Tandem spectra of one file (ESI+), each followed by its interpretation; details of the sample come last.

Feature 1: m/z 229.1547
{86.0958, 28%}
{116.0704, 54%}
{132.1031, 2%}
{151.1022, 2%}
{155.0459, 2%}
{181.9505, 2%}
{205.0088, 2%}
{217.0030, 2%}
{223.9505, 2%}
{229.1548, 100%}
C11H21N2O3+; most likely C11H20N2O3 as [M+H]+. No structure assigned. Likely class: Carboxylic acids and derivatives. tR 1.8 min.
Ranked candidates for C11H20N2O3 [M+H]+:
- Leucylproline, CC(C)CC(N)C(=O)N1CCCC1C(=O)O 0.34
- H-Ile-Pro-OH, CCC(C)C(N)C(=O)N1CCCC1C(=O)O 0.15
- something else 0.51
Fragment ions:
- 86.0958 = C5H12N+
- 116.0704 = C5H10NO2+
- 132.1031 = C6H14NO2+ (C5H7NO lost)
- 229.1548 = precursor

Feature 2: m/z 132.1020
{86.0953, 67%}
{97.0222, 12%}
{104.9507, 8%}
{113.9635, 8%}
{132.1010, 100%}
C6H14NO2+; most likely C6H13NO2 as [M+H]+. No structure assigned. tR 3.1 min.
Ranked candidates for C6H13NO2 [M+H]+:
- Isoleucine, CCC(C)C(N)C(=O)O 0.30
- Leucine, CC(C)CC(N)C(=O)O 0.05
- something else 0.65
Fragment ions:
- 86.0953 = C5H12N+ (CH2O2 lost)
- 132.1010 = precursor

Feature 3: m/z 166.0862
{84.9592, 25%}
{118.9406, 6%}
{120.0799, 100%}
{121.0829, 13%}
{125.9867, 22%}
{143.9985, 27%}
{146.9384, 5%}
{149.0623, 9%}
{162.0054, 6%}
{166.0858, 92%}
C9H11NO2, seen as [M+H]+; assigned to Phenylalanine, NC(Cc1ccccc1)C(=O)O. tR 0.5 min.
Ranked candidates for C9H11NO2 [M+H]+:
- Phenylalanine, NC(Cc1ccccc1)C(=O)O 0.96
- something else 0.04
Fragment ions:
- 120.0799 = C8H10N+ phenylalanine immonium
- 166.0858 = precursor

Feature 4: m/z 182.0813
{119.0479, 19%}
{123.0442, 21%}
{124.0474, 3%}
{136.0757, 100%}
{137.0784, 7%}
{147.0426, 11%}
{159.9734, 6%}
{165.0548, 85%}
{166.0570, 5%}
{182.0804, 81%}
Putatively Tyrosine (C9H11NO3, [M+H]+): NC(Cc1ccc(O)cc1)C(=O)O. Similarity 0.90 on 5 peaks. tR 0.3 min.
Fragment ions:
- 119.0479 = C8H7O+ (CH5NO2 lost)
- 123.0442 = C7H7O2+ (C2H5NO lost)
- 136.0757 = C8H10NO+ (CH2O2 lost)
- 147.0426 = C9H7O2+ (H2O + NH3 lost)
- 165.0548 = C9H9O3+ (NH3 lost)
- 182.0804 = precursor

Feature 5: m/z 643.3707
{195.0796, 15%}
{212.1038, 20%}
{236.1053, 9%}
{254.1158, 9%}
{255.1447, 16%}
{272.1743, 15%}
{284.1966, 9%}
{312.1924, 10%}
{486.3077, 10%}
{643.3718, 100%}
Unknown. tR 3.4 min.

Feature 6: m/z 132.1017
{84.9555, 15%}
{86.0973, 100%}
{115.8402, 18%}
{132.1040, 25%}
C6H14NO2+; most likely C6H13NO2 as [M+H]+. No structure assigned. tR 0.9 min.
Ranked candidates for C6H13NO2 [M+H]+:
- Isoleucine, CCC(C)C(N)C(=O)O 0.30
- Leucine, CC(C)CC(N)C(=O)O 0.04
- something else 0.66
Fragment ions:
- 86.0973 = C5H12N+ (CH2O2 lost)

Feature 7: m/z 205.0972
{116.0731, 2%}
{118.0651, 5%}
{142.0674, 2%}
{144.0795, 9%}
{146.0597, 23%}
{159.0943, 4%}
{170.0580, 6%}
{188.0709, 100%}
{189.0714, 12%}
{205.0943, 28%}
Tryptophan, C11H12N2O2, [M+H]+, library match (level 2). SMILES NC(Cc1c[nH]c2ccccc12)C(=O)O The spectrum does not separate it from O=C(O)CNCc1c[nH]c2ccccc12. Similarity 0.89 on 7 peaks. tR 1.7 min.
Fragment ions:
- 118.0651 = C8H8N+ (C3H5NO2 lost)
- 144.0795 = C10H10N+ (CH3NO2 lost)
- 146.0597 = C9H8NO+ (C2H5NO lost)
- 188.0709 = C11H10NO2+ (NH3 lost)

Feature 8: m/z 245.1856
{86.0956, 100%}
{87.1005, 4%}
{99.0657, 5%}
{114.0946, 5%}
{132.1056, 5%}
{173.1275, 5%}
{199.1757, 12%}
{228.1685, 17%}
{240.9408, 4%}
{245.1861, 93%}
C12H25N2O3+; most likely C12H24N2O3 as [M+H]+. No structure assigned. tR 2.1 min.
Ranked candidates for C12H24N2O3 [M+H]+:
- H-Leu-Ile-OH, CCC(C)C(NC(=O)C(N)CC(C)C)C(=O)O 0.06
- Leucylleucine, CC(C)CC(N)C(=O)NC(CC(C)C)C(=O)O 0.06
- H-Ile-Leu-OH, CCC(C)C(N)C(=O)NC(CC(C)C)C(=O)O 0.03
- something else 0.85
Fragment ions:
- 86.0956 = C5H12N+
- 173.1275 = C8H17N2O2+ (C4H8O lost)
- 245.1861 = precursor

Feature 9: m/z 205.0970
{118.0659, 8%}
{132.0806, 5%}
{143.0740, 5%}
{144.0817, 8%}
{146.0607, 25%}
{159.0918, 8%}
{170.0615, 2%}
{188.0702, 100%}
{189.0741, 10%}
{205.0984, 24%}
[M+H]+, C11H12N2O2, NC(Cc1c[nH]c2ccccc12)C(=O)O, Tryptophan [level 2] The isomer O=C(O)CNCc1c[nH]c2ccccc12 fits about as well. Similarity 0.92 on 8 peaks. tR 1.7 min.
Fragment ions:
- 118.0659 = C8H8N+ (C3H5NO2 lost)
- 132.0806 = C9H10N+ (C2H3NO2 lost)
- 144.0817 = C10H10N+ (CH3NO2 lost)
- 146.0607 = C9H8NO+ (C2H5NO lost)
- 159.0918 = C10H11N2+ (CH2O2 lost)
- 170.0615 = C11H8NO+ (H2O + NH3 lost)
- 188.0702 = C11H10NO2+ (NH3 lost)
- 205.0984 = precursor

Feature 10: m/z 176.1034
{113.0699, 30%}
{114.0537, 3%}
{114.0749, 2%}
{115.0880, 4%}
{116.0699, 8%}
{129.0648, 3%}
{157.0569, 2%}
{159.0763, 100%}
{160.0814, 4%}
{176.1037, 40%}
C6H13N3O3, seen as [M+H]+. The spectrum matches Citrulline, NC(=O)NCCCC(N)C(=O)O (MSI level 2). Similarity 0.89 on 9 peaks. tR 0.3 min.
Fragment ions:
- 113.0699 = C5H9N2O+ (CH5NO2 lost)
- 114.0537 = C5H8NO2+ (CH6N2O lost)
- 115.0880 = C5H11N2O+ (CH3NO2 lost)
- 116.0699 = C5H10NO2+ from *CCCC(N)C(=O)O
- 159.0763 = C6H11N2O3+ (NH3 lost)
- 176.1037 = precursor

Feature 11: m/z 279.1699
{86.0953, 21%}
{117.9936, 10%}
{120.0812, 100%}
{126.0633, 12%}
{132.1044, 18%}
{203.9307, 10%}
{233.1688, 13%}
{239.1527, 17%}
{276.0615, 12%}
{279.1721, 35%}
C15H23N2O3+; most likely C15H22N2O3 as [M+H]+. No structure assigned. tR 2.6 min.
Ranked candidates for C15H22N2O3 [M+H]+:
- CC(C)CC(NC(=O)C(C)c1ccc(N)cc1)C(=O)O (in silico) 0.07
- Phenylalanylisoleucine, CCC(C)C(NC(=O)C(N)Cc1ccccc1)C(=O)O 0.06
- H-Phe-Leu-OH, CC(C)CC(NC(=O)C(N)Cc1ccccc1)C(=O)O 0.04
- CCC(C)C(NC(=O)C(C)c1ccc(N)cc1)C(=O)O (in silico) 0.03
- something else 0.80
Fragment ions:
- 86.0953 = C5H12N+
- 120.0812 = C8H10N+
- 279.1721 = precursor

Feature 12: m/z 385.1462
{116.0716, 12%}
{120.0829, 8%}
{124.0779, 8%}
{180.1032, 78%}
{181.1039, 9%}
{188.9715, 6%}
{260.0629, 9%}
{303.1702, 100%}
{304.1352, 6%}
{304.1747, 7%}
No confident match or formula. tR 3.1 min.

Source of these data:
Organism or sample type: Mus musculus
Acquired on: maXis
Preparation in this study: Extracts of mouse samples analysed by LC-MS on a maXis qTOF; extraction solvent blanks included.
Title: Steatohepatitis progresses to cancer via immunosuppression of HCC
Tags: HCC, NAFLD, NASH
